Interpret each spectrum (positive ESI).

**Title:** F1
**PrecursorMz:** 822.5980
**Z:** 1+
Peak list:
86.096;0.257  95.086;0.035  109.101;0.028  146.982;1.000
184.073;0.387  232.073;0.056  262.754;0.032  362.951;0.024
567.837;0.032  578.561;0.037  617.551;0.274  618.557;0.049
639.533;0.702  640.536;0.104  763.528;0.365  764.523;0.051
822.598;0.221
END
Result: Best ion formula, uncertain: C45H86NNaO8P+. RT = 14.4 min CE 30.
Assigned peaks: 86.096: C5H12N+ | 146.982: C2H5NaO4P+ | 617.551: C40H73O4+ | 822.598: C45H86NNaO8P+ (precursor)

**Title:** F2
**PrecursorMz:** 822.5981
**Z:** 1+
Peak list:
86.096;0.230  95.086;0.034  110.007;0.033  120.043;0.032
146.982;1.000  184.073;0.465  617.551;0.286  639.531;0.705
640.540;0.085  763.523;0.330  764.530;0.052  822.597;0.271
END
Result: Best ion formula, uncertain: C45H86NNaO8P+. RT = 14.3 min CE 30.
Assigned peaks: 86.096: C5H12N+ | 146.982: C2H5NaO4P+ | 763.523: C42H77NaO8P+ loss of C3H9N | 822.597: C45H86NNaO8P+ (precursor)

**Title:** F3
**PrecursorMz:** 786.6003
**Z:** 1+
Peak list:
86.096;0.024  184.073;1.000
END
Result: Composition C44H85NO8P+; not identified further. Likely class: Glycerophospholipids. RT = 14.4 min CE 30.
Assigned peaks: 184.073: C5H15NO4P+

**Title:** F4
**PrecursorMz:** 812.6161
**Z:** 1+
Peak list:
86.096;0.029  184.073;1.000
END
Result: [M+H]+ of PC 38:3, C46H86NO8P. RT = 14.4 min CE 30.
Assigned peaks: 184.073: C5H15NO4P+

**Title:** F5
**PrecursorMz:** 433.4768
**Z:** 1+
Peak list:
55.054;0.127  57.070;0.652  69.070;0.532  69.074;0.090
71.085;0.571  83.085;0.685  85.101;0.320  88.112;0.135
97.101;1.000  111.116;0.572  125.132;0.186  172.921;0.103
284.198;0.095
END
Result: Precursor ion composition C31H61+; no structure assigned. RT = 14.4 min CE 30.
Assigned peaks: 55.054: C4H7+ | 57.070: C4H9+ | 69.070: C5H9+ | 71.085: C5H11+ | 83.085: C6H11+ | 85.101: C6H13+ | 97.101: C7H13+ | 111.116: C8H15+ | 125.132: C9H17+

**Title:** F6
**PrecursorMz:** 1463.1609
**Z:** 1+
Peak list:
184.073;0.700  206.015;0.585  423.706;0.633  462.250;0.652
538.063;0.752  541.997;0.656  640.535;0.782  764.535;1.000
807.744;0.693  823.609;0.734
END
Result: Not annotated. RT = 14.4 min CE 30.

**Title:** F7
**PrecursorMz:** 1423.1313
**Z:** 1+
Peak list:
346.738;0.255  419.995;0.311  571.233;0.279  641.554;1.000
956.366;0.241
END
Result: No annotation. RT = 14.4 min CE 30.

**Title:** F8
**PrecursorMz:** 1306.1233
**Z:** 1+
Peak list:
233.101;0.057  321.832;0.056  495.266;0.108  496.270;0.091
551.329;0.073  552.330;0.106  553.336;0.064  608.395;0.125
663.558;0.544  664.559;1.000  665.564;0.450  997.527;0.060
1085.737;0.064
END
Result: Unassigned. RT = 14.4 min CE 30.

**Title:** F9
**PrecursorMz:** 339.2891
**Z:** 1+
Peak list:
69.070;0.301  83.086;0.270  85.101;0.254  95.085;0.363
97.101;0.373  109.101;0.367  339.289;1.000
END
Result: Composition C21H39O3+; not identified further. RT = 14.4 min CE 30.
Assigned peaks: 69.070: C5H9+ | 83.086: C6H11+ | 85.101: C6H13+ | 95.085: C7H11+ | 97.101: C7H13+ | 109.101: C8H13+ | 339.289: C21H39O3+ (precursor)

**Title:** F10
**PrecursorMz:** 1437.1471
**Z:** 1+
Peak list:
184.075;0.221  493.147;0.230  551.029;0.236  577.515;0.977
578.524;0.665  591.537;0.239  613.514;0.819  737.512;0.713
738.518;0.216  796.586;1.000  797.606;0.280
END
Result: Unknown. RT = 14.4 min CE 30.

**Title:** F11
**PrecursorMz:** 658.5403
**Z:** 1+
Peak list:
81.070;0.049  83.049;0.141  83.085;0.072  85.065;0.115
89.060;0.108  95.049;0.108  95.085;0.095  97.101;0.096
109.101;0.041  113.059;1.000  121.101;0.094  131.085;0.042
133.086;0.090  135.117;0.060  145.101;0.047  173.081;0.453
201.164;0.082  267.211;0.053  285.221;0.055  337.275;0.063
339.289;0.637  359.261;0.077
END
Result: C41H72NO5+; most likely C41H68O5 as [M+NH4]+. No structure assigned. RT = 14.3 min CE 30.
Assigned peaks: 81.070: C6H9+ | 83.049: C5H7O+ | 83.085: C6H11+ | 85.065: C5H9O+ | 95.049: C6H7O+ | 95.085: C7H11+ | 97.101: C7H13+ | 109.101: C8H13+ | 113.059: C6H9O2+ | 121.101: C9H13+ | 131.085: C10H11+ | 135.117: C10H15+ | 145.101: C11H13+ | 173.081: C8H13O4+ | 201.164: C15H21+ | 267.211: C20H27+ | 285.221: C20H29O+ | 339.289: C21H39O3+

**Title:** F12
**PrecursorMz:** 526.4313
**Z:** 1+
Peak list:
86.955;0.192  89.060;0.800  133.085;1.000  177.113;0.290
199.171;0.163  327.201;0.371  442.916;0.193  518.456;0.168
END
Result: C27H60NO8+; most likely C27H56O8 as [M+NH4]+. No structure assigned. RT = 14.4 min CE 30.
Candidates for C27H56O8 [M+NH4]+, with the chance of each: CCCCCCCCCCCCCOCCOCCOCCOCCOCCOCCOCCO 0.19 | CCCCCCCCCCCC(C)OCCOCCOCCOCCOCCOCCOCCO (in silico) 0.10 | none of these 0.71
Assigned peaks: 327.201: C14H31O8+

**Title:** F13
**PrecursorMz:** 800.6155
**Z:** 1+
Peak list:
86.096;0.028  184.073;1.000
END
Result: C45H87NO8P+; most likely C45H86NO8P as [M+H]+. No structure assigned. Likely class: Glycerophospholipids. RT = 14.4 min CE 30.
Assigned peaks: 184.073: C5H15NO4P+

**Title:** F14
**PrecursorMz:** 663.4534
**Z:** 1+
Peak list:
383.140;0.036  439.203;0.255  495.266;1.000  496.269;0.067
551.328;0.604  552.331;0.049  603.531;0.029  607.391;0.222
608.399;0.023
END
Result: [M+H]+, C42H63O4P, CC(C)(C)c1cc(C(C)(C)C)ccc1OP(=O)(Oc1ccc(C(C)(C)C)cc1C(C)(C)C)Oc1ccc(C(C)(C)C)cc1C(C)(C)C, Tris(2,4-di-tert-butylphenyl)phosphate [level 2]. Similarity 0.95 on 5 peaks. RT = 14.4 min CE 30.
Assigned peaks: 383.140: C22H24O4P+ | 439.203: C26H32O4P+ | 495.266: C30H40O4P+ | 551.328: C34H48O4P+ | 607.391: C38H56O4P+ loss of C4H8

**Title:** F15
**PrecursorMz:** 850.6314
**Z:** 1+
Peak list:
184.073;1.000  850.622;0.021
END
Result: C49H89NO8P+; most likely C49H88NO8P as [M+H]+. No structure assigned. Likely class: Glycerophospholipids. RT = 14.4 min CE 30.
Assigned peaks: 184.073: C5H15NO4P+ | 850.622: C49H89NO8P+ (precursor)

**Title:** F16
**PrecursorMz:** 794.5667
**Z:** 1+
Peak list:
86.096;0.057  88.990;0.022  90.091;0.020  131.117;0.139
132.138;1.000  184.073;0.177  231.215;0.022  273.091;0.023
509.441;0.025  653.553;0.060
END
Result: Composition C43H82NNaO8P+; not identified further. Likely class: Glycerophospholipids. Another ion of the same compound would help confirm this. RT = 14.3 min CE 30.
Assigned peaks: 86.096: C5H12N+ | 132.138: C7H18NO+

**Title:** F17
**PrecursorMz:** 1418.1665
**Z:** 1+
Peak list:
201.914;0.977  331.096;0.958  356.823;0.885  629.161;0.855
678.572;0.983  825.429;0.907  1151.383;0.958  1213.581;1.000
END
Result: Not annotated. RT = 14.4 min CE 30.

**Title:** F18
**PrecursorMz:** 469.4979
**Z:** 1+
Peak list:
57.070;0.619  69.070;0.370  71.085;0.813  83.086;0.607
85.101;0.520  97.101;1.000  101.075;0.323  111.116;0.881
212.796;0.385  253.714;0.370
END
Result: Best ion formula, uncertain: C31H65O2+. Likely class: Fatty Acyls. RT = 14.4 min CE 30.
Assigned peaks: 57.070: C4H9+ | 69.070: C5H9+ | 71.085: C5H11+ | 83.086: C6H11+ | 85.101: C6H13+ | 97.101: C7H13+ | 111.116: C8H15+

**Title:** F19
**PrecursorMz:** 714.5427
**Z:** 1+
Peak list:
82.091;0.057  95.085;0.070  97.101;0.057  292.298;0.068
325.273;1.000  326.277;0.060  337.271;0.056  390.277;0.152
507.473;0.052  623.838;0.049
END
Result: Composition C40H77NO7P+; not identified further. Likely class: Glycerophospholipids. RT = 14.4 min CE 30.
Assigned peaks: 95.085: C7H11+ | 97.101: C7H13+ | 325.273: C20H37O3+ | 390.277: C27H36NO+

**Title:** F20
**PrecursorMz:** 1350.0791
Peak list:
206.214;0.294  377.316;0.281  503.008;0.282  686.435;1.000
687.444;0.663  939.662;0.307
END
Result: Unknown. RT = 14.3 min CE 30.

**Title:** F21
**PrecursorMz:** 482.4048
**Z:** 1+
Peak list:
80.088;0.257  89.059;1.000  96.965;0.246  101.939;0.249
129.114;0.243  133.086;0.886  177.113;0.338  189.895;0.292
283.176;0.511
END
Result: Composition C25H56NO7+; not identified further. Likely class: Organooxygen compounds. RT = 14.3 min CE 30.

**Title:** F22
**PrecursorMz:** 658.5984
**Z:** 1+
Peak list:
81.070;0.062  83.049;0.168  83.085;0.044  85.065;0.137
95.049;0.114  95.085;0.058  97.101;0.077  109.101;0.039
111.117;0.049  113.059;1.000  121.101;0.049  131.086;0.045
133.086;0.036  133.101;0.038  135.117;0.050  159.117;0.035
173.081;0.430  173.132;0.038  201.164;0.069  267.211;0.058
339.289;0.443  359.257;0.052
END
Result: Ion C39H80NO6+; neutral C39H76O6, RDBE 2; structure open. RT = 14.3 min CE 30.
Assigned peaks: 81.070: C6H9+ | 83.049: C5H7O+ | 83.085: C6H11+ | 85.065: C5H9O+ | 95.049: C6H7O+ | 95.085: C7H11+ | 97.101: C7H13+ | 111.117: C8H15+ | 113.059: C6H9O2+ | 121.101: C9H13+ | 131.086: C10H11+ | 135.117: C10H15+ | 173.081: C8H13O4+ | 201.164: C15H21+ | 339.289: C21H39O3+

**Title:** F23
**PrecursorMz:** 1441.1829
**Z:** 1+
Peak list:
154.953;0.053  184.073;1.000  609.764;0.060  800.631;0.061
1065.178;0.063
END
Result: Unassigned. RT = 14.3 min CE 30.

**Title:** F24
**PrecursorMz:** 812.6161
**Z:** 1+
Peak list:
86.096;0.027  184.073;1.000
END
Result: [M+H]+ of PC 38:3, C46H86NO8P. RT = 14.3 min CE 30.
Assigned peaks: 184.073: C5H15NO4P+

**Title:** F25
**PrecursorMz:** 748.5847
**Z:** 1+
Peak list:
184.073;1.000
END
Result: C41H83NO8P+; most likely C41H82NO8P as [M+H]+. No structure assigned. Likely class: Glycerophospholipids. RT = 14.3 min CE 30.
Assigned peaks: 184.073: C5H15NO4P+

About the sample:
Source: Caenorhabditis elegans
MS platform: Thermo Orbitrap ID-X Tribrid
Medium: NGM plates with OP50, 51 mM NaCl
Material: whole worms (day 1 adults)
Genotype: wild type
Method: positive mode lipidomics, C18
Time: day 1 adult
This injection: sample source: C.Elegans tissue
Title: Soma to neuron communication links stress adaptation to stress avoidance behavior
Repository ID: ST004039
